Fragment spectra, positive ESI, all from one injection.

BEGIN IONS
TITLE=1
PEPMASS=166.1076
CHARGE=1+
166.1077 100 C6H16NO4+ precursor
118.0866 75 C5H12NO2+ (CH4O2 lost)
142.9672 29
137.9871 9
58.0658 8 C3H8N+
115.9645 7
142.9795 7
56.0503 7 C3H6N+
74.0606 7 C3H8NO+ (C3H8O3 lost)
84.9602 6
114.9713 5
138.0810 5
122.0816 5 C4H12NO3+ (C2H4O lost)
148.0394 4
155.9785 3
83.9310 3
141.9790 3
101.9524 3
145.9613 3
57.0850 3
61.0610 2
57.9718 2
END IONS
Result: Composition C6H16NO4+; not identified further. RT = 5.1 min.
Ranked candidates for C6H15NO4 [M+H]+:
2-hydroxy-N,N-bis(2-hydroxyethyl)ethanamine oxide, [O-][N+](CCO)(CCO)CCO, p=0.45
other, p=0.55

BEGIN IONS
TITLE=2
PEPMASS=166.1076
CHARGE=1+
166.1076 100 C6H16NO4+ precursor
118.0866 90 C5H12NO2+ (CH4O2 lost)
142.9669 25
56.0501 9 C3H6N+
84.9602 9
114.9710 8
74.0605 8 C3H8NO+ (C3H8O3 lost)
138.0809 7
137.9870 6
142.9784 5
58.0658 5 C3H8N+
115.9641 4
122.0817 4 C4H12NO3+ (C2H4O lost)
148.0403 3
118.9635 3
139.9818 3
81.0480 2
114.8520 2
102.1158 2
END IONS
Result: Composition C6H16NO4+; not identified further. RT = 5.2 min.
Ranked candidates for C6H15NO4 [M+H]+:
2-hydroxy-N,N-bis(2-hydroxyethyl)ethanamine oxide, [O-][N+](CCO)(CCO)CCO, p=0.45
other, p=0.55

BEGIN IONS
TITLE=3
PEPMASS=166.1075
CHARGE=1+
166.1076 100 C6H16NO4+ precursor
118.0865 76 C5H12NO2+ (CH4O2 lost)
142.9670 21
74.0606 9 C3H8NO+ (C3H8O3 lost)
142.9789 7
58.0658 7 C3H8N+
56.0502 7 C3H6N+
84.9602 6
114.9710 6
115.9645 6
138.0810 5
137.9871 5
122.0816 4 C4H12NO3+ (C2H4O lost)
139.9829 3
83.0908 3
141.9795 2
END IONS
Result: Composition C6H16NO4+; not identified further. RT = 5.3 min.
Ranked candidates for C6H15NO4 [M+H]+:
2-hydroxy-N,N-bis(2-hydroxyethyl)ethanamine oxide, [O-][N+](CCO)(CCO)CCO, p=0.45
other, p=0.55

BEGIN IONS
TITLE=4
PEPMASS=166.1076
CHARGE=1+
166.1076 100 C6H16NO4+ precursor
118.0866 79 C5H12NO2+ (CH4O2 lost)
142.9673 23
138.0551 17
56.0502 9 C3H6N+
115.9646 8
74.0606 8 C3H8NO+ (C3H8O3 lost)
137.9871 7
122.0813 6 C4H12NO3+ (C2H4O lost)
114.9711 6
58.0658 6 C3H8N+
138.0813 5
84.9604 5
142.9788 4
139.9820 3
148.0394 3
127.0906 2
END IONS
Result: Composition C6H16NO4+; not identified further. RT = 5.4 min.
Ranked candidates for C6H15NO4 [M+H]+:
2-hydroxy-N,N-bis(2-hydroxyethyl)ethanamine oxide, [O-][N+](CCO)(CCO)CCO, p=0.45
other, p=0.55

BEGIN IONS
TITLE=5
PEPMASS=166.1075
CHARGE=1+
166.1075 100 C6H16NO4+ precursor
118.0866 84 C5H12NO2+ (CH4O2 lost)
142.9667 23
74.0606 9 C3H8NO+ (C3H8O3 lost)
115.9642 8
142.9786 7
56.0501 7 C3H6N+
114.9711 6
137.9866 5
58.0658 5 C3H8N+
84.9603 5
116.9726 4
122.0812 4 C4H12NO3+ (C2H4O lost)
148.0403 3
156.9574 3
163.1869 3
END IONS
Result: Composition C6H16NO4+; not identified further. RT = 5.5 min.
Ranked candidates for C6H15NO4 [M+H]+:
2-hydroxy-N,N-bis(2-hydroxyethyl)ethanamine oxide, [O-][N+](CCO)(CCO)CCO, p=0.48
other, p=0.52

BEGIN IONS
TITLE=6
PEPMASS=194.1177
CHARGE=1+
194.1175 100 C11H16NO2+ precursor
135.0442 77 C8H7O2+ (C3H9N lost)
58.0659 28 C3H8N+
141.9707 10
170.9735 7
138.0554 6 C7H8NO2+ (C4H8 lost)
58.0631 4
189.0444 4
END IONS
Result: C11H16NO2+; most likely C11H15NO2 as [M+H]+. No structure assigned. RT = 5.5 min.
Ranked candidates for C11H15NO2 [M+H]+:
pentyl pyridine-4-carboxylate, CCCCCOC(=O)c1ccncc1, p=0.14
other, p=0.86

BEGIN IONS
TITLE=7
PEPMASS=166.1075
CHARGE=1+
166.1075 100 C6H16NO4+ precursor
118.0865 75 C5H12NO2+ (CH4O2 lost)
142.9671 25
84.9601 7
56.0502 7 C3H6N+
74.0606 7 C3H8NO+ (C3H8O3 lost)
114.9712 7
115.9643 6
58.0658 6 C3H8N+
122.0814 5 C4H12NO3+ (C2H4O lost)
142.9783 5
139.9818 4
137.9868 4
156.9567 3
116.9728 3
148.0386 2
152.9738 2
60.9134 2
58.0382 2
END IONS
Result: Composition C6H16NO4+; not identified further. RT = 5.6 min.
Ranked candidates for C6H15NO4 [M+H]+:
2-hydroxy-N,N-bis(2-hydroxyethyl)ethanamine oxide, [O-][N+](CCO)(CCO)CCO, p=0.45
other, p=0.55

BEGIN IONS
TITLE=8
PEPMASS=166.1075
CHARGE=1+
166.1075 100 C6H16NO4+ precursor
118.0865 78 C5H12NO2+ (CH4O2 lost)
142.9668 21
56.0501 10 C3H6N+
74.0605 9 C3H8NO+ (C3H8O3 lost)
115.9644 7
84.9601 6
142.9789 6
114.9709 5
156.9578 5
58.0657 5 C3H8N+
133.9747 4
137.9871 4
139.9823 4
122.0815 4 C4H12NO3+ (C2H4O lost)
148.0394 4
141.9794 2
60.0450 2
END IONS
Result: Composition C6H16NO4+; not identified further. RT = 5.7 min.
Ranked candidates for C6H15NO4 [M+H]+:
2-hydroxy-N,N-bis(2-hydroxyethyl)ethanamine oxide, [O-][N+](CCO)(CCO)CCO, p=0.48
other, p=0.52

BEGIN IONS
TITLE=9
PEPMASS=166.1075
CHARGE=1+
166.1076 100 C6H16NO4+ precursor
118.0865 82 C5H12NO2+ (CH4O2 lost)
142.9669 26
74.0606 9 C3H8NO+ (C3H8O3 lost)
84.9603 8
115.9645 8
56.0501 8 C3H6N+
142.9788 7
58.0658 7 C3H8N+
133.9745 4
137.9865 4
122.0813 4 C4H12NO3+ (C2H4O lost)
156.9574 4
78.9505 3
148.0393 3
114.9711 3
83.9303 3
93.0701 3
137.8477 3
116.9729 3
82.0654 3
139.9812 3
END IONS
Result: Composition C6H16NO4+; not identified further. RT = 5.8 min.
Ranked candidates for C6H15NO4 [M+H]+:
2-hydroxy-N,N-bis(2-hydroxyethyl)ethanamine oxide, [O-][N+](CCO)(CCO)CCO, p=0.48
other, p=0.52

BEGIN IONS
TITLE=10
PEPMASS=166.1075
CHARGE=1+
166.1075 100 C6H16NO4+ precursor
118.0865 84 C5H12NO2+ (CH4O2 lost)
142.9669 26
115.9642 10
56.0502 9 C3H6N+
74.0606 8 C3H8NO+ (C3H8O3 lost)
142.9789 8
58.0657 6 C3H8N+
114.9708 6
84.9601 5
122.0806 5 C4H12NO3+ (C2H4O lost)
137.9865 5
116.9729 4
148.0396 4
133.9746 4
86.0605 3 C4H8NO+ (C2H8O3 lost)
139.9823 3
148.0967 3
156.9577 3
132.9622 3
111.0076 2
73.9818 2
END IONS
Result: Composition C6H16NO4+; not identified further. RT = 5.9 min.
Ranked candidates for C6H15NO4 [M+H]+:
2-hydroxy-N,N-bis(2-hydroxyethyl)ethanamine oxide, [O-][N+](CCO)(CCO)CCO, p=0.48
other, p=0.52

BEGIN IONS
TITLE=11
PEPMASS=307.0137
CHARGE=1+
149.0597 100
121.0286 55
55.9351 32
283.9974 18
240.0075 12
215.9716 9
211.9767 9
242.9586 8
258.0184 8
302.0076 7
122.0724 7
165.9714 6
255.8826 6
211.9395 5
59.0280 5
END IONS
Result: No annotation. RT = 6.0 min

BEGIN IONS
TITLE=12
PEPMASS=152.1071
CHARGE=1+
96.0448 100 C5H6NO+ (C4H8 lost)
152.1069 69 C9H14NO+ precursor
109.0525 10 C6H7NO+•
110.0604 4 C6H8NO+ (C3H6 lost)
67.0549 2
END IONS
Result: Composition C9H14NO+; not identified further. RT = 6.0 min

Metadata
Mass spectrometer: Q Exactive HF
Run type: blank
Study: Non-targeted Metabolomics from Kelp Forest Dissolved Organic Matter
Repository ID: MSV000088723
